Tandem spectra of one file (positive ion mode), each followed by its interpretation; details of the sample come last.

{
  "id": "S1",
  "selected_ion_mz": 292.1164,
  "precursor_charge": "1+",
  "peak_list": {"107.0725": [188, "C7H9N+•"], "122.0596": [41, "C7H8NO+"], "123.0672": [73, "C7H9NO+•"], "136.0750": [27, "C8H10NO+"], "144.0800": [35, "C10H10N+"], "146.0957": [32, "C10H12N+"], "162.0907": [69, "C10H12NO+"], "174.1272": [51, "C12H16N+"], "186.1271": [46, "C13H16N+"], "204.1375": [138, "C13H18NO+ (C2O4 lost)"], "230.1167": [324, "C14H16NO2+ (CH2O3 lost)"], "246.1113": [62, "C14H16NO3+ (CH2O2 lost)"], "248.1271": [161, "C14H18NO3+ (CO2 lost)"], "292.1162": [999, "C15H18NO5+ precursor"]}
}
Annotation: The ion is C15H18NO5+. It comes off at 83 s.

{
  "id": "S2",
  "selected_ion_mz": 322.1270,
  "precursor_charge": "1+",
  "peak_list": {"107.0724": [168, "C7H9N+•"], "108.0804": 15, "120.0802": [44, "C8H10N+"], "121.0880": 13, "192.1010": [665, "C11H14NO2+"], "216.1375": 14, "234.1479": [143, "C14H20NO2+ (C2O4 lost)"], "260.1268": [87, "C15H18NO3+ (CH2O3 lost)"], "262.1060": [59, "C14H16NO4+ (C2H4O2 lost)"], "276.1212": 14, "278.1372": [999, "C15H20NO4+ (CO2 lost)"], "322.1269": [290, "C16H20NO6+ precursor"]}
}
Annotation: The ion is C16H20NO6+. It comes off at 84 s.

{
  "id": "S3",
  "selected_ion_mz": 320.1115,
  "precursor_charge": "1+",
  "peak_list": {"107.0725": [112, "C7H9N+•"], "120.0803": [51, "C8H10N+"], "131.0723": [167, "C9H9N+•"], "144.0804": [43, "C10H10N+"], "146.0958": [555, "C10H12N+"], "174.0900": 24, "188.1421": 31, "190.0853": [249, "C11H12NO2+"], "191.0932": [365, "C11H13NO2+•"], "218.0808": 32, "230.1170": 26, "232.1323": [310, "C14H18NO2+ (C2O4 lost)"], "276.1216": [999, "C15H18NO4+ (CO2 lost)"], "320.1118": [262, "C16H18NO6+ precursor"]}
}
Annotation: Tentative composition C16H18NO6+. This ion alone may not settle the call. It comes off at 85 s.

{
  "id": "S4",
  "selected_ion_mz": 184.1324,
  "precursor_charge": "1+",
  "peak_list": {"83.0491": [106, "C5H7O+"], "84.0806": [31, "C5H10N+"], "90.9473": 36, "100.0753": [244, "C5H10NO+ (C5H8O lost)"], "102.0909": [107, "C5H12NO+ (C5H6O lost)"], "113.9630": 51, "114.9658": 47, "124.1117": [36, "C8H14N+ (C2H4O2 lost)"], "126.0908": [753, "C7H12NO+ (C3H6O lost)"], "131.9736": 33, "138.1271": [78, "C9H16N+ (CH2O2 lost)"], "141.1143": 40, "166.1222": [163, "C10H16NO+ (H2O lost)"], "184.1324": [999, "C10H18NO2+ precursor"]}
}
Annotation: The ion is C10H18NO2+. It comes off at 85 s.

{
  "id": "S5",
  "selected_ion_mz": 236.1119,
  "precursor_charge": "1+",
  "peak_list": {"83.0490": [181, "C5H7O+"], "112.1114": 28, "117.0536": 15, "148.0750": 14, "151.9887": 536, "154.1228": 20, "159.0647": [999, "C7H11O4+ (C2H7NO2 lost)"], "162.9572": 26, "176.0694": 19, "177.0535": 16, "180.0651": 152, "190.1218": 15, "218.1155": 39}
}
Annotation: The ion is C9H18NO6+. It comes off at 85 s.
Structure candidates for C9H14O6 [M+NH4]+, most likely first: triacetin, CC(=O)OCC(COC(C)=O)OC(C)=O (44%) | none of these (56%)

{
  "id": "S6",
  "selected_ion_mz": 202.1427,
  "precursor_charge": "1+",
  "peak_list": {"83.0489": [66, "C5H7O+"], "84.0804": 19, "100.0752": [248, "C5H10NO+"], "102.0909": [101, "C5H12NO+"], "124.1117": 27, "128.0700": 26, "141.1142": 13, "142.1222": 23, "170.1534": 14, "184.1325": [999, "C10H18NO2+ (H2O lost)"], "184.1679": 20, "202.1429": [122, "C10H20NO3+ precursor"]}
}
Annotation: The ion is C10H20NO3+. It comes off at 86 s.

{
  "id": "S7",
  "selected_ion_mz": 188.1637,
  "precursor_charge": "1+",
  "peak_list": {"83.0490": [200, "C5H7O+"], "86.0596": [20, "C4H8NO+"], "88.0754": [67, "C4H10NO+"], "98.0596": [16, "C5H8NO+ (C5H14O lost)"], "101.0594": [115, "C5H9O2+ (C5H13N lost)"], "111.0437": 18, "114.0909": [15, "C6H12NO+ (C4H10O lost)"], "128.0700": 51, "130.1222": [65, "C7H16NO+ (C3H6O lost)"], "132.0649": 19, "143.1064": [14, "C8H15O2+ (C2H7N lost)"], "146.0806": 48, "170.1528": [88, "C10H20NO+ (H2O lost)"], "188.1637": [999, "C10H22NO2+ precursor"]}
}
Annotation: The ion is C10H22NO2+. It comes off at 87 s.

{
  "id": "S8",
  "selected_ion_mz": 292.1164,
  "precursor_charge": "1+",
  "peak_list": {"107.0724": [210, "C7H9N+•"], "122.0596": [31, "C7H8NO+"], "123.0671": [69, "C7H9NO+•"], "144.0800": [31, "C10H10N+"], "146.0955": [49, "C10H12N+"], "162.0907": [91, "C10H12NO+"], "174.1274": [40, "C12H16N+"], "186.1270": [60, "C13H16N+"], "204.1376": [170, "C13H18NO+ (C2O4 lost)"], "230.1166": [362, "C14H16NO2+ (CH2O3 lost)"], "246.1105": [67, "C14H16NO3+ (CH2O2 lost)"], "248.1272": [149, "C14H18NO3+ (CO2 lost)"], "274.1110": 26, "292.1164": [999, "C15H18NO5+ precursor"]}
}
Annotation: The ion is C15H18NO5+. It comes off at 88 s.

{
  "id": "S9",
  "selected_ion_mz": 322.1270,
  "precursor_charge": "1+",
  "peak_list": {"107.0724": [163, "C7H9N+•"], "108.0802": 12, "120.0801": 37, "148.1113": 11, "192.1009": [699, "C11H14NO2+"], "216.1375": 16, "234.1478": [153, "C14H20NO2+ (C2O4 lost)"], "260.1267": [96, "C15H18NO3+ (CH2O3 lost)"], "262.1061": 31, "276.1217": 11, "278.1371": [999, "C15H20NO4+ (CO2 lost)"], "322.1268": [205, "C16H20NO6+ precursor"]}
}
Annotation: The ion is C16H20NO6+. It comes off at 89 s.

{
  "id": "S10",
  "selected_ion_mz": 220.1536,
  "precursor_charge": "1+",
  "peak_list": {"85.0645": [127, "C5H9O+"], "88.0754": [275, "C4H10NO+"], "98.0596": [107, "C5H8NO+"], "102.0909": [999, "C5H12NO+"], "115.0386": [46, "C5H7O3+"], "118.0859": [53, "C5H12NO2+"], "170.0807": 57, "170.1163": [92, "C9H16NO2+ (CH6O2 lost)"], "184.1326": [93, "C10H18NO2+ (2 H2O lost)"], "188.0913": 114, "188.1274": [145, "C9H18NO3+ (CH4O lost)"], "202.1073": 113, "202.1429": [640, "C10H20NO3+ (H2O lost)"], "220.1536": [215, "C10H22NO4+ precursor"]}
}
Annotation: Ion C10H22NO4+, likely [M+H]+ of C10H21NO4; structure open. It comes off at 90 s.

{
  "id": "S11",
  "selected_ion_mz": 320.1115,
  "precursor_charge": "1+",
  "peak_list": {"107.0724": [117, "C7H9N+•"], "120.0804": [66, "C8H10N+"], "131.0724": [119, "C9H9N+•"], "144.0801": 36, "146.0959": [530, "C10H12N+"], "174.0906": [44, "C11H12NO+"], "188.1430": 32, "190.0853": [210, "C11H12NO2+"], "191.0932": [364, "C11H13NO2+•"], "218.0804": [40, "C12H12NO3+"], "230.1169": [46, "C14H16NO2+ (C2H2O4 lost)"], "232.1323": [257, "C14H18NO2+ (C2O4 lost)"], "276.1217": [999, "C15H18NO4+ (CO2 lost)"], "320.1120": [579, "C16H18NO6+ precursor"]}
}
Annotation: Tentative composition C16H18NO6+. This ion alone may not settle the call. It comes off at 90 s.

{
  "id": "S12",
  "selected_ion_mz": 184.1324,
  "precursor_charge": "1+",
  "peak_list": {"83.0489": [96, "C5H7O+"], "84.0804": 28, "100.0753": [255, "C5H10NO+ (C5H8O lost)"], "102.0909": [113, "C5H12NO+ (C5H6O lost)"], "113.9628": 45, "114.9655": 33, "124.0749": 25, "124.1115": 26, "126.0908": [790, "C7H12NO+ (C3H6O lost)"], "128.0701": 25, "138.1272": [78, "C9H16N+ (CH2O2 lost)"], "141.1139": 31, "166.1220": [170, "C10H16NO+ (H2O lost)"], "184.1324": [999, "C10H18NO2+ precursor"]}
}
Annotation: The ion is C10H18NO2+. It comes off at 91 s.

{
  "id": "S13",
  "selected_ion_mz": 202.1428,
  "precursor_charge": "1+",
  "peak_list": {"83.0489": [65, "C5H7O+"], "84.0806": 28, "98.0597": 12, "100.0753": [218, "C5H10NO+"], "102.0909": [103, "C5H12NO+"], "124.1114": 32, "128.0699": 21, "141.1141": 15, "142.1223": 18, "184.1324": [999, "C10H18NO2+ (H2O lost)"], "202.1429": [113, "C10H20NO3+ precursor"]}
}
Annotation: The ion is C10H20NO3+. It comes off at 92 s.

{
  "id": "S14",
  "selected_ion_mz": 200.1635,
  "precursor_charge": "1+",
  "peak_list": {"83.0490": [286, "C5H7O+"], "84.0805": [157, "C5H10N+"], "86.0962": [139, "C5H12N+"], "88.9682": 70, "109.1008": [163, "C8H13+ (C3H9NO2 lost)"], "112.0752": [83, "C6H10NO+ (C5H12O lost)"], "126.1273": [123, "C8H16N+ (C3H6O2 lost)"], "128.9502": 194, "135.9447": 80, "146.9606": 148, "158.9606": 96, "168.1377": [999, "C10H18NO+ (CH4O lost)"], "169.1215": [113, "C10H17O2+ (CH5N lost)"], "200.1636": [907, "C11H22NO2+ precursor"]}
}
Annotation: The ion is C11H22NO2+. It comes off at 94 s.

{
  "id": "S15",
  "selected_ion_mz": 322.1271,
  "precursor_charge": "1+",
  "peak_list": {"107.0724": [163, "C7H9N+•"], "108.0803": 14, "120.0802": 36, "192.1010": [714, "C11H14NO2+"], "216.1373": 18, "234.1478": [161, "C14H20NO2+ (C2O4 lost)"], "260.1267": [94, "C15H18NO3+ (CH2O3 lost)"], "262.1063": 25, "276.1215": 17, "278.1371": [999, "C15H20NO4+ (CO2 lost)"], "322.1270": [194, "C16H20NO6+ precursor"]}
}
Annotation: The ion is C16H20NO6+. It comes off at 95 s.

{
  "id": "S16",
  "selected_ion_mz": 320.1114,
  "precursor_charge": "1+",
  "peak_list": {"107.0727": [145, "C7H9N+•"], "120.0804": [79, "C8H10N+"], "131.0725": [110, "C9H9N+•"], "146.0958": [387, "C10H12N+"], "174.0909": [72, "C11H12NO+"], "190.0854": [161, "C11H12NO2+"], "191.0931": [220, "C11H13NO2+•"], "202.0854": [68, "C12H12NO2+"], "218.0804": [83, "C12H12NO3+"], "232.1320": [214, "C14H18NO2+ (C2O4 lost)"], "260.0909": [72, "C14H14NO4+ (C2H4O2 lost)"], "276.1218": [999, "C15H18NO4+ (CO2 lost)"], "285.0958": 80, "320.1121": [912, "C16H18NO6+ precursor"]}
}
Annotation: Tentative composition C16H18NO6+. This ion alone may not settle the call. It comes off at 96 s.

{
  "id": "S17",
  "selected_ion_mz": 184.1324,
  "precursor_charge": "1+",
  "peak_list": {"83.0490": [103, "C5H7O+"], "84.0805": [35, "C5H10N+"], "100.0753": [261, "C5H10NO+ (C5H8O lost)"], "102.0909": [110, "C5H12NO+ (C5H6O lost)"], "108.0802": [35, "C7H10N+ (C3H8O2 lost)"], "113.9631": 24, "124.0749": 16, "124.1117": [36, "C8H14N+ (C2H4O2 lost)"], "126.0908": [786, "C7H12NO+ (C3H6O lost)"], "128.0701": 22, "138.1273": [68, "C9H16N+ (CH2O2 lost)"], "141.1141": 27, "166.1220": [196, "C10H16NO+ (H2O lost)"], "184.1324": [999, "C10H18NO2+ precursor"]}
}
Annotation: The ion is C10H18NO2+. It comes off at 97 s.

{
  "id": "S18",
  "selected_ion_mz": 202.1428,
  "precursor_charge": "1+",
  "peak_list": {"83.0490": [68, "C5H7O+"], "84.0805": 22, "100.0753": [246, "C5H10NO+"], "102.0910": [106, "C5H12NO+"], "124.1115": 35, "128.0701": 19, "141.1144": 14, "142.1220": 21, "184.1325": [999, "C10H18NO2+ (H2O lost)"], "202.1428": [80, "C10H20NO3+ precursor"]}
}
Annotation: The ion is C10H20NO3+. It comes off at 97 s.

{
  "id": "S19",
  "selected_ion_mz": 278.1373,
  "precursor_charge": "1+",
  "peak_list": {"107.0724": [103, "C7H9N+•"], "108.0802": [8, "C7H10N+"], "120.0803": [33, "C8H10N+"], "121.0882": 13, "192.1011": [44, "C11H14NO2+ (C4H6O2 lost)"], "234.1479": [167, "C14H20NO2+ (CO2 lost)"], "260.1262": [22, "C15H18NO3+ (H2O lost)"], "278.1373": [999, "C15H20NO4+ precursor"]}
}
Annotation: The ion is C15H20NO4+. It comes off at 98 s.

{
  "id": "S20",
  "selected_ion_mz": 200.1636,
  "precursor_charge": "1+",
  "peak_list": {"83.0490": [213, "C5H7O+"], "84.0806": [132, "C5H10N+"], "86.0962": [118, "C5H12N+"], "109.1008": [227, "C8H13+ (C3H9NO2 lost)"], "112.0752": [75, "C6H10NO+ (C5H12O lost)"], "126.1272": [118, "C8H16N+ (C3H6O2 lost)"], "128.9502": 150, "135.9449": 65, "146.9608": 118, "153.9551": 43, "158.9608": 65, "168.1377": [842, "C10H18NO+ (CH4O lost)"], "169.1216": [127, "C10H17O2+ (CH5N lost)"], "200.1636": [999, "C11H22NO2+ precursor"]}
}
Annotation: The ion is C11H22NO2+. It comes off at 99 s.

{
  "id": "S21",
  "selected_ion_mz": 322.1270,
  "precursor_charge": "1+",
  "peak_list": {"107.0725": [157, "C7H9N+•"], "108.0803": 20, "120.0804": [40, "C8H10N+"], "148.1112": 12, "192.1011": [681, "C11H14NO2+"], "202.0851": 11, "216.1376": 19, "234.1479": [150, "C14H20NO2+ (C2O4 lost)"], "260.1270": [107, "C15H18NO3+ (CH2O3 lost)"], "262.1059": 31, "276.1216": [41, "C15H18NO4+ (CH2O2 lost)"], "278.1373": [999, "C15H20NO4+ (CO2 lost)"], "304.1167": 12, "322.1270": [322, "C16H20NO6+ precursor"]}
}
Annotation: The ion is C16H20NO6+. It comes off at 100 s.

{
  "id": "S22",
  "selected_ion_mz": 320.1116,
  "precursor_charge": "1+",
  "peak_list": {"107.0727": [143, "C7H9N+•"], "120.0799": [31, "C8H10N+"], "131.0724": 60, "146.0957": [258, "C10H12N+"], "174.0906": [72, "C11H12NO+"], "190.0855": [145, "C11H12NO2+"], "191.0931": [147, "C11H13NO2+•"], "202.0845": [101, "C12H12NO2+"], "218.0800": [78, "C12H12NO3+"], "220.0972": 54, "232.1323": [144, "C14H18NO2+ (C2O4 lost)"], "260.0911": [84, "C14H14NO4+ (C2H4O2 lost)"], "276.1216": [730, "C15H18NO4+ (CO2 lost)"], "320.1122": [999, "C16H18NO6+ precursor"]}
}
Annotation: Tentative composition C16H18NO6+. This ion alone may not settle the call. It comes off at 101 s.

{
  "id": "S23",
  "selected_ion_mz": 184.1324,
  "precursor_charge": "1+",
  "peak_list": {"82.0651": 16, "83.0490": [71, "C5H7O+"], "84.0804": 15, "100.0753": [131, "C5H10NO+ (C5H8O lost)"], "102.0909": [64, "C5H12NO+ (C5H6O lost)"], "108.0804": 24, "113.9634": 20, "114.9642": 17, "124.0751": 16, "126.0908": [999, "C7H12NO+ (C3H6O lost)"], "138.1272": [80, "C9H16N+ (CH2O2 lost)"], "141.1142": 20, "166.1220": [207, "C10H16NO+ (H2O lost)"], "184.1324": [783, "C10H18NO2+ precursor"]}
}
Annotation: Ion C10H18NO2+, likely [M+H]+ of C10H17NO2; structure open. It comes off at 102 s.

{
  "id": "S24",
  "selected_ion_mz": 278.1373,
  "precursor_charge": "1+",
  "peak_list": {"107.0725": [116, "C7H9N+•"], "108.0804": 6, "120.0802": [37, "C8H10N+"], "121.0881": [18, "C8H11N+•"], "146.0958": 5, "192.1010": [21, "C11H14NO2+ (C4H6O2 lost)"], "234.1480": [161, "C14H20NO2+ (CO2 lost)"], "250.1431": [8, "C14H20NO3+ (CO lost)"], "260.1277": [18, "C15H18NO3+ (H2O lost)"], "278.1374": [999, "C15H20NO4+ precursor"]}
}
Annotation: The ion is C15H20NO4+. It comes off at 103 s.

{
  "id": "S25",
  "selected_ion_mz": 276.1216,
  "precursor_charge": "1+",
  "peak_list": {"107.0724": [61, "C7H9N+•"], "120.0801": [21, "C8H10N+"], "121.0878": 12, "131.0723": [107, "C9H9N+•"], "146.0958": [152, "C10H12N+"], "190.0858": 7, "191.0932": [208, "C11H13NO2+•"], "202.0849": 8, "232.1325": [47, "C14H18NO2+ (CO2 lost)"], "248.1269": [60, "C14H18NO3+ (CO lost)"], "276.1213": [999, "C15H18NO4+ precursor"]}
}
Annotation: The ion is C15H18NO4+. It comes off at 104 s.

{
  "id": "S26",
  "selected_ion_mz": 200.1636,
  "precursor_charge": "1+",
  "peak_list": {"83.0489": [243, "C5H7O+"], "84.0805": [136, "C5H10N+"], "86.0962": [127, "C5H12N+"], "88.9681": 45, "109.1007": [205, "C8H13+ (C3H9NO2 lost)"], "112.0751": [88, "C6H10NO+ (C5H12O lost)"], "126.1271": [112, "C8H16N+ (C3H6O2 lost)"], "128.9502": 160, "135.9447": 58, "146.9606": 114, "158.9609": 77, "168.1376": [890, "C10H18NO+ (CH4O lost)"], "169.1216": [140, "C10H17O2+ (CH5N lost)"], "200.1635": [999, "C11H22NO2+ precursor"]}
}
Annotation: The ion is C11H22NO2+. It comes off at 104 s.

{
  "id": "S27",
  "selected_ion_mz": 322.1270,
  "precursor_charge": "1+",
  "peak_list": {"107.0724": [178, "C7H9N+•"], "108.0804": [45, "C7H10N+"], "120.0803": [56, "C8H10N+"], "176.1061": 26, "192.1010": [666, "C11H14NO2+"], "202.0853": [45, "C12H12NO2+"], "216.1375": 27, "234.1478": [154, "C14H20NO2+ (C2O4 lost)"], "260.1268": [102, "C15H18NO3+ (CH2O3 lost)"], "262.1057": [44, "C14H16NO4+ (C2H4O2 lost)"], "276.1216": [130, "C15H18NO4+ (CH2O2 lost)"], "278.1371": [999, "C15H20NO4+ (CO2 lost)"], "304.1150": 29, "322.1270": [654, "C16H20NO6+ precursor"]}
}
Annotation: The ion is C16H20NO6+. It comes off at 106 s.

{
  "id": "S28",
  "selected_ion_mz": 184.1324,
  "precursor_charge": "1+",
  "peak_list": {"83.0489": [50, "C5H7O+"], "90.9475": 16, "100.0752": [70, "C5H10NO+ (C5H8O lost)"], "102.0910": [73, "C5H12NO+ (C5H6O lost)"], "108.0804": 24, "113.9632": 20, "126.0909": [999, "C7H12NO+ (C3H6O lost)"], "138.1272": [77, "C9H16N+ (CH2O2 lost)"], "166.1220": [197, "C10H16NO+ (H2O lost)"], "184.1324": [672, "C10H18NO2+ precursor"]}
}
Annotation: Ion C10H18NO2+, likely [M+H]+ of C10H17NO2; structure open. It comes off at 107 s.

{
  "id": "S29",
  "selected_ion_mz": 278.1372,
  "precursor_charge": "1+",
  "peak_list": {"107.0726": [117, "C7H9N+•"], "108.0802": [7, "C7H10N+"], "120.0803": [38, "C8H10N+"], "121.0881": 17, "192.1015": [15, "C11H14NO2+ (C4H6O2 lost)"], "234.1480": [175, "C14H20NO2+ (CO2 lost)"], "250.1427": 6, "260.1272": [17, "C15H18NO3+ (H2O lost)"], "278.1373": [999, "C15H20NO4+ precursor"]}
}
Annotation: The ion is C15H20NO4+. It comes off at 108 s.

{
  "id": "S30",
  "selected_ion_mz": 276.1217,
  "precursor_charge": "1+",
  "peak_list": {"107.0725": [79, "C7H9N+•"], "108.0803": 9, "120.0803": [20, "C8H10N+"], "121.0883": 11, "131.0724": [163, "C9H9N+•"], "146.0958": [245, "C10H12N+"], "190.0854": 8, "191.0932": [301, "C11H13NO2+•"], "202.0858": [13, "C12H12NO2+ (C3H6O2 lost)"], "217.1093": 17, "232.1321": [69, "C14H18NO2+ (CO2 lost)"], "248.1270": [39, "C14H18NO3+ (CO lost)"], "258.1119": 9, "276.1217": [999, "C15H18NO4+ precursor"]}
}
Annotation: The ion is C15H18NO4+. It comes off at 109 s.

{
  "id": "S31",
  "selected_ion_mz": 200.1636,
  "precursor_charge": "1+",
  "peak_list": {"83.0490": [275, "C5H7O+"], "84.0806": [166, "C5H10N+"], "86.0962": [153, "C5H12N+"], "88.9682": 51, "109.1008": [100, "C8H13+ (C3H9NO2 lost)"], "112.0751": [102, "C6H10NO+ (C5H12O lost)"], "126.1272": [132, "C8H16N+ (C3H6O2 lost)"], "128.9502": 150, "135.9447": 56, "146.9607": 110, "158.9607": 72, "168.1376": [999, "C10H18NO+ (CH4O lost)"], "169.1215": [54, "C10H17O2+ (CH5N lost)"], "200.1636": [676, "C11H22NO2+ precursor"]}
}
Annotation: The ion is C11H22NO2+. It comes off at 110 s.

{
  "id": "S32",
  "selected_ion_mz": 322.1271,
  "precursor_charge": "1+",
  "peak_list": {"107.0724": [161, "C7H9N+•"], "108.0802": [64, "C7H10N+"], "120.0803": [49, "C8H10N+"], "176.1059": 29, "192.1010": [482, "C11H14NO2+"], "202.0854": [69, "C12H12NO2+"], "220.0960": [46, "C12H14NO3+"], "234.1479": [109, "C14H20NO2+ (C2O4 lost)"], "260.1266": [109, "C15H18NO3+ (CH2O3 lost)"], "262.1065": [39, "C14H16NO4+ (C2H4O2 lost)"], "276.1215": [201, "C15H18NO4+ (CH2O2 lost)"], "278.1372": [740, "C15H20NO4+ (CO2 lost)"], "304.1168": [90, "C16H18NO5+ (H2O lost)"], "322.1271": [999, "C16H20NO6+ precursor"]}
}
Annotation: The ion is C16H20NO6+. It comes off at 111 s.

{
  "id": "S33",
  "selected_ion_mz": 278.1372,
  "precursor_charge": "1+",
  "peak_list": {"107.0724": [119, "C7H9N+•"], "108.0802": 6, "120.0802": [42, "C8H10N+"], "121.0880": 20, "192.1008": [11, "C11H14NO2+ (C4H6O2 lost)"], "234.1478": [205, "C14H20NO2+ (CO2 lost)"], "250.1426": [9, "C14H20NO3+ (CO lost)"], "260.1269": [16, "C15H18NO3+ (H2O lost)"], "278.1372": [999, "C15H20NO4+ precursor"]}
}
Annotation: The ion is C15H20NO4+. It comes off at 114 s.

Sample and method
Source given for the study: environmental samples
Instrument: Q Exactive
Material: soil dissolved organic matter
Setting: Amazon rain-forest soil
Method: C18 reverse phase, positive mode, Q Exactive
Extract: solid phase extraction (PPL), methanol
Study: Soil DOM
